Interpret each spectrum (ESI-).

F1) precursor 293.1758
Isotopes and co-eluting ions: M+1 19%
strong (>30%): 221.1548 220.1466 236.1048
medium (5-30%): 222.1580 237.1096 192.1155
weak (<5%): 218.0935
Composition C17H25O4-; not identified further. (p = 1.00). Observed at 327 s.
Assigned peaks: 220.1466: C14H20O2-•; 221.1548: C14H21O2-; 236.1048: C13H16O4-•

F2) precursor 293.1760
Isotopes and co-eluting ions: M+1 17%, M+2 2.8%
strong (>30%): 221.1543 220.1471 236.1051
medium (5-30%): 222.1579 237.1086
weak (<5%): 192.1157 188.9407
Composition C17H25O4-; not identified further. Class: Prenol lipids. (p = 1.00). Observed at 329 s.
Assigned peaks: 220.1471: C14H20O2-•; 221.1543: C14H21O2-; 236.1051: C13H16O4-•

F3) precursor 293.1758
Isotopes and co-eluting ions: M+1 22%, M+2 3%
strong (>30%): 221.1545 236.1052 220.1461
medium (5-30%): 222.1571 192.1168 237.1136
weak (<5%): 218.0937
Composition C17H25O4-; not identified further. (p = 1.00). Observed at 330 s.
Assigned peaks: 220.1461: C14H20O2-•; 221.1545: C14H21O2-; 236.1052: C13H16O4-•; 237.1136: C13H17O4-

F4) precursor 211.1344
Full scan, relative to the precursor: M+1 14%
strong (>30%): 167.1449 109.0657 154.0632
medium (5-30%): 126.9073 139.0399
Ion C12H19O3-, likely [M-H]- of C12H20O3; structure open. (p = 0.96). Observed at 410 s.
Chance of each structure for C12H20O3 [M-H]-: 2-tert-butyl-5,5-dimethyl-4-oxohex-2-enoic acid, CC(C)(C)C(=O)C=C(C(=O)O)C(C)(C)C, p=6%; 3,3-bis(2-methylpropyl)oxolane-2,5-dione, CC(C)CC1(CC(C)C)CC(=O)OC1=O, p=6%; 3,5-ditert-butyl-5-hydroxyfuran-2-one, CC(C)(C)C1=CC(O)(C(C)(C)C)OC1=O, p=6%; 3,4-ditert-butyloxolane-2,5-dione, CC(C)(C)C1C(=O)OC(=O)C1C(C)(C)C, p=3%; not listed, p=79%
Assigned peaks: 109.0657: C7H9O-; 139.0399: C7H7O3-; 154.0632: C8H10O3-•; 167.1449: C11H19O-

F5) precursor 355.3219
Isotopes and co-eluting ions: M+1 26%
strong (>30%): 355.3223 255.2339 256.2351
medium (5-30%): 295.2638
Ion C22H43O3-, likely [M-H]- of C22H44O3; structure open. (p = 0.98). Observed at 539 s.
Assigned peaks: 255.2339: C16H31O2-; 295.2638: C19H35O2-; 355.3223: precursor

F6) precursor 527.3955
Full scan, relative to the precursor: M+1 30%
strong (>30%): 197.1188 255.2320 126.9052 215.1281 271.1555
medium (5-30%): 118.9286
Composition C30H55O7-; not identified further. Class: Glycerolipids. (p = 1.00). Observed at 588 s.
Assigned peaks: 197.1188: C11H17O3-; 215.1281: C11H19O4-; 255.2320: C16H31O2-; 271.1555: C14H23O5-

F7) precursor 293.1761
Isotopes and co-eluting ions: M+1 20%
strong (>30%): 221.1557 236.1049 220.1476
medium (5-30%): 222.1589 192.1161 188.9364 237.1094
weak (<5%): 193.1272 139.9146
Composition C17H25O4-; not identified further. (p = 1.00). Observed at 825 s.
Assigned peaks: 192.1161: C12H16O2-•; 220.1476: C14H20O2-•; 221.1557: C14H21O2-; 236.1049: C13H16O4-•

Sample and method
Organism: Asparagopsis taxiformis
MS platform: Bruker timsTOF
Sampling year: 2022
Material: gametophyte thalli
Time: Summer
Run details: site: Shikmona
Project: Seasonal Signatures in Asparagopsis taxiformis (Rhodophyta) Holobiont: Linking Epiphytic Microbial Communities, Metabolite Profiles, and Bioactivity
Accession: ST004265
